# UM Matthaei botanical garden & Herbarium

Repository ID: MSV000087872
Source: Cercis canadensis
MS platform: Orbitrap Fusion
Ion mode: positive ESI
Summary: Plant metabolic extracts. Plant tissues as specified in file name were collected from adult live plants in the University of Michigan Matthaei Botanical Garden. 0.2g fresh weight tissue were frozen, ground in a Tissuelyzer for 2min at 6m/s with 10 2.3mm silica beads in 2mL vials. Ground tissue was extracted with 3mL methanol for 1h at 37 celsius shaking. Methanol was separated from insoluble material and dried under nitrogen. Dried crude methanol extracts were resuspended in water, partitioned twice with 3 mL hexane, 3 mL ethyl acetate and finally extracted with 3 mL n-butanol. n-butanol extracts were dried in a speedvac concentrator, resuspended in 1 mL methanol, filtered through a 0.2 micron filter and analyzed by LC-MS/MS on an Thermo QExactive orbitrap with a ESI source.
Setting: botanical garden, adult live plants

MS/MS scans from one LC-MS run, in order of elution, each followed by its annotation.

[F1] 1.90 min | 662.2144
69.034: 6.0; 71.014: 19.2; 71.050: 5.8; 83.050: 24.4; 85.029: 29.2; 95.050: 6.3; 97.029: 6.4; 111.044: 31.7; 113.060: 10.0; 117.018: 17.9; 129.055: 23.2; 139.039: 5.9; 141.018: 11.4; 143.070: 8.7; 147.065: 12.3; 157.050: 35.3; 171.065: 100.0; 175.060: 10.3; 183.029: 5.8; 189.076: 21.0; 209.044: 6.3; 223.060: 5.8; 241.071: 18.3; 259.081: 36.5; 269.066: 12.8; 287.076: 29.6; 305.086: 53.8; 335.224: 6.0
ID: Likely formula C24H36O20 ([M+NH4]+, ion C24H40NO20+). Class: Organooxygen compounds.
Peaks:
69.034 C4H5O+
71.014 C3H3O2+
71.050 C4H7O+
83.050 C5H7O+
85.029 C4H5O2+
95.050 C6H7O+
97.029 C5H5O2+
111.044 C6H7O2+
113.060 C6H9O2+
117.018 C4H5O4+
129.055 C6H9O3+
139.039 C7H7O3+
141.018 C6H5O4+
143.070 C7H11O3+
147.065 C6H11O4+
157.050 C7H9O4+
171.065 C8H11O4+
175.060 C7H11O5+
183.029 C8H7O5+
189.076 C8H13O5+
209.044 C10H9O5+
223.060 C11H11O5+
241.071 C11H13O6+
259.081 C11H15O7+
269.066 C12H13O7+
287.076 C12H15O8+
305.086 C12H17O9+

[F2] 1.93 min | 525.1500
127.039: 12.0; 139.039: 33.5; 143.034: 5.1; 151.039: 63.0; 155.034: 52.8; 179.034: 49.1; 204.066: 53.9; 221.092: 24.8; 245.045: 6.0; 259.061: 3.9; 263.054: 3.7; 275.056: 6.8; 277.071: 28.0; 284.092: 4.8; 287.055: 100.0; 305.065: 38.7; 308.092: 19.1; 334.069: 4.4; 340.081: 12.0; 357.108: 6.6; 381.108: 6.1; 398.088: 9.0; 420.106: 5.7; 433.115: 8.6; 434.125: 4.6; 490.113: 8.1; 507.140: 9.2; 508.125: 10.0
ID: Likely formula C26H24N2O10 ([M+H]+, ion C26H25N2O10+).
Peaks:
127.039 C6H7O3+
139.039 C7H7O3+
143.034 C6H7O4+
151.039 C8H7O3+
155.034 C7H7O4+
179.034 C9H7O4+
204.066 C11H10NO3+
221.092 C11H13N2O3+
245.045 C13H9O5+
275.056 C14H11O6+
277.071 C14H13O6+
284.092 C16H14NO4+
287.055 C15H11O6+
305.065 C15H13O7+
308.092 C18H14NO4+
340.081 C18H14NO6+
357.108 C18H17N2O6+
381.108 C20H17N2O6+
398.088 C20H16NO8+
433.115 C21H21O10+
434.125 C24H20NO7+
490.113 C26H20NO9+
507.140 C26H23N2O9+
508.125 C26H22NO10+

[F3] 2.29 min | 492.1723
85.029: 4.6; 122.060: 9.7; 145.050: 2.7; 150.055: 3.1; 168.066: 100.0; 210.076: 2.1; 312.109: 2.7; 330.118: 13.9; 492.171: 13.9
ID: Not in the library, but it fragments like a known compound (NC(=O)C(OC1OC(COC2OC(CO)C(O)C(O)C2O)C(O)C(O)C1O)c1ccccc1) offset by +15.9949 = +O. Likely C20H29NO13, observed as [M+H]+. The link is tentative.
Peaks:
85.029 C4H5O2+
122.060 C7H8NO+
145.050 C6H9O4+
150.055 C8H8NO2+
168.066 C8H10NO3+
330.118 C14H20NO8+
492.171 precursor
